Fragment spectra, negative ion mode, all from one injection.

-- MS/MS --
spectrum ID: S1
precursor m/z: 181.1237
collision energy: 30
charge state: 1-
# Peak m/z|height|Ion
59.0138|7|C2H3O2-
61.9883|4|
73.0294|34|C3H5O2-
73.0848|3|
92.9200|13|
99.1299|5|
136.9098|9|
163.0711|4|
163.1130|20|C11H15O-
164.0756|5|
181.1233|100|precursor
Result: Composition C11H17O2-; not identified further. (p = 1.00). Retention 10.2 min.

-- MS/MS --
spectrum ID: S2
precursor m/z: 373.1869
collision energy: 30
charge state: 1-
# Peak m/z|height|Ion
57.0345|2|
101.0243|46|C4H5O3-
171.1024|4|C9H15O3-
209.1548|7|C13H21O2-
227.1653|14|C13H23O3-
253.1454|2|
271.1551|24|C14H23O5-
289.1657|3|C14H25O6-
300.0282|1|
343.0471|6|
355.1776|7|
358.0704|2|
373.1864|100|precursor
Result: Composition C18H29O8-; not identified further. (p = 1.00). Retention 10.2 min.

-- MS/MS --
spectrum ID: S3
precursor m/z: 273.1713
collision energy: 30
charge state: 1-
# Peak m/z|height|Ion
60.0742|2|
71.0136|3|C3H3O2-
129.0917|4|C7H13O2-
168.0206|2|
184.8873|2|
193.1598|12|C13H21O-
237.1498|19|C14H21O3-
255.1602|29|C14H23O4-
273.1708|100|precursor
Result: C14H25O5-; most likely C14H26O5 as [M-H]-. No structure assigned. Likely class: Fatty Acyls. (p = 0.98). Retention 9.8 min.
Structure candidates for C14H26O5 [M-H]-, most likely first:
  7-hydroxytetradecanedioic acid, O=C(O)CCCCCCC(O)CCCCCC(=O)O (28%)
  5-hydroxytetradecanedioic acid, O=C(O)CCCCCCCCC(O)CCCC(=O)O (6%)
  O=C(O)CCCCCCCC(O)CCCCC(=O)O (in silico) (3%)
  other (63%)

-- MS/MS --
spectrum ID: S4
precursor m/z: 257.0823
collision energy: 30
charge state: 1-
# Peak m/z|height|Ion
93.0345|34|C6H5O-
107.0500|9|C7H7O-
211.0766|4|
213.0921|100|C14H13O2-
214.0960|5|
257.0822|18|precursor
Result: C15H13O4-; most likely C15H14O4 as [M-H]-. No structure assigned. (p = 1.00). Retention 10.2 min.
Structure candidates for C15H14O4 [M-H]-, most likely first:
  Lunularic acid, O=C(O)c1c(O)cccc1CCc1ccc(O)cc1 (12%)
  other (88%)

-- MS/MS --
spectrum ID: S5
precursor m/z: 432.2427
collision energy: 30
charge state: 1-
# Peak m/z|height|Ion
61.9881|3|
68.0674|4|
68.0721|7|
73.0118|2|
86.9911|2|
89.0066|54|C3H5OS-
155.0897|3|C9H15S-
170.1190|2|
171.0849|6|C9H15OS-
173.1002|3|C9H17OS-
189.0951|19|C9H17O2S-
193.1230|2|
196.1342|8|C11H18NO2-
198.1502|16|C11H20NO2-
210.1504|4|C12H20NO2-
227.1116|2|C12H19O2S-
236.1661|5|C14H22NO2-
243.1054|3|C12H19O3S-
254.1757|3|C14H24NO3-
292.2279|5|C18H30NO2-
293.2124|4|C18H29O3-
318.2444|5|C20H32NO2-
352.2278|2|
354.2655|12|C20H36NO4-
370.2432|9|
388.2530|49|C20H38NO4S-
389.2550|5|
414.9010|2|
429.7678|2|
432.2425|100|precursor
Result: Tentative composition C21H38NO6S-. (p = 0.51). Retention 9.9 min.

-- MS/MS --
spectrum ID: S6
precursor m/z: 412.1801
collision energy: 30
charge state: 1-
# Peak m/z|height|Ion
61.9883|1|
67.0593|1|
79.9573|3|
96.9599|10|HO4S-
106.9808|1|C2H3O3S-
262.1115|27|C11H20NO4S-
380.9088|1|
412.1795|100|precursor
Result: Tentative composition C20H30NO6S-. (p = 0.52). Retention 9.9 min.
Structure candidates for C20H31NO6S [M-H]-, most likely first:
  Cc1c(O)cc2c(c1C)OC(C)(CCCC(C)C(=O)NCCS(=O)(=O)O)CC2 (in silico) (15%)
  other (85%)

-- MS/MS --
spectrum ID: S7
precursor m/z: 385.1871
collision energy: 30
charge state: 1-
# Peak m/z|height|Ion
59.0138|7|C2H3O2-
83.0497|1|C5H7O-
115.0398|28|C5H7O3-
123.0808|1|C8H11O-
141.0918|4|C8H13O2-
141.1019|1|
153.0912|1|C9H13O2-
169.0871|1|C9H13O3-
185.8980|1|
207.1391|8|C13H19O2-
208.1428|1|
209.1186|1|C12H17O3-
225.1490|4|C13H21O3-
251.1282|4|C14H19O4-
269.1390|25|C14H21O5-
298.2898|1|
367.1755|10|C19H27O7-
385.1861|100|precursor
Result: Composition C19H29O8-; not identified further. (p = 0.98). Retention 10.2 min.

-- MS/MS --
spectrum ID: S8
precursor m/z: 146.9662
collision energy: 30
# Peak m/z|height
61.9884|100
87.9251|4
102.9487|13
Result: No confident match or formula. Retention 9.7 min.

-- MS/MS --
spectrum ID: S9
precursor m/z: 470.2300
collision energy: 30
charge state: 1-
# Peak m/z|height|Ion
59.0137|5|C2H3O2-
61.9884|12|
122.0609|7|C7H8NO-
124.0766|17|C7H10NO-
132.0824|4|C9H10N-
134.0974|19|C9H12N-
136.0764|3|
229.1343|13|C14H17N2O-
241.1354|5|C15H17N2O-
257.1660|18|C16H21N2O-
259.1813|17|C16H23N2O-
291.1711|3|
354.2186|30|C21H28N3O2-
354.2579|3|
355.2206|4|
366.2196|5|
382.2497|26|C23H32N3O2-
401.1420|3|
424.2779|4|
426.2396|77|C24H32N3O4-
427.2424|8|
470.2297|100|precursor
Result: Composition C25H32N3O6-; not identified further. Likely class: Tetrapyrroles and derivatives. (p = 0.97). Retention 10.2 min.

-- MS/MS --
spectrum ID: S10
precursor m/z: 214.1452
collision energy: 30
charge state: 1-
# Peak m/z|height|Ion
61.9883|5|
122.8941|26|
130.0872|100|C6H12NO2-
170.1550|10|C10H20NO-
186.8976|38|
214.1450|66|precursor
Result: C11H20NO3-; most likely C11H21NO3 as [M-H]-. No structure assigned. (p = 1.00). Retention 9.9 min.

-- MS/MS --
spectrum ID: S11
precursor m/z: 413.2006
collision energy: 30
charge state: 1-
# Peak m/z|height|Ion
96.9599|49|HO4S-
413.2005|100|precursor
Result: Tentative composition C21H33O6S-. (p = 0.51). Retention 9.8 min.
Structure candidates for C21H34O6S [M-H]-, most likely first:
  CC(=O)C1CCC2C3CCC4CC(O)(OS(=O)(=O)O)CCC4(C)C3CCC12C (20%)
  CC(O)C1(O)CCC2C3CC=C4CC(OS(=O)(=O)O)CCC4(C)C3CCC21C (4%)
  N-Palmitoyl Arginine, CC12CCC3C(CCC4CCCCC43C)C1CCC2=CC(O)(O)OS(=O)(=O)O (3%)
  other (73%)

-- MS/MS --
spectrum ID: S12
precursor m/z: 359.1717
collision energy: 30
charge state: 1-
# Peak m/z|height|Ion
59.0138|11|C2H3O2-
77.0222|2|
87.0087|32|C3H3O3-
99.0087|4|C4H3O3-
115.0401|35|C5H7O3-
156.8199|2|
171.1026|4|C9H15O3-
181.1231|5|C11H17O2-
199.1341|11|C11H19O3-
207.1028|6|C12H15O3-
209.1540|3|C13H21O2-
225.1131|21|C12H17O4-
227.1655|8|C13H23O3-
229.2097|2|
243.1237|43|C12H19O5-
245.3001|2|
271.1555|16|C14H23O5-
297.1698|2|C16H25O5-
315.1821|13|C16H27O6-
359.1710|100|precursor
Result: C17H27O8-; most likely C17H28O8 as [M-H]-. No structure assigned. (p = 0.87). Retention 9.8 min.

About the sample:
MS platform: Thermo Scientific Q Exactive Plus
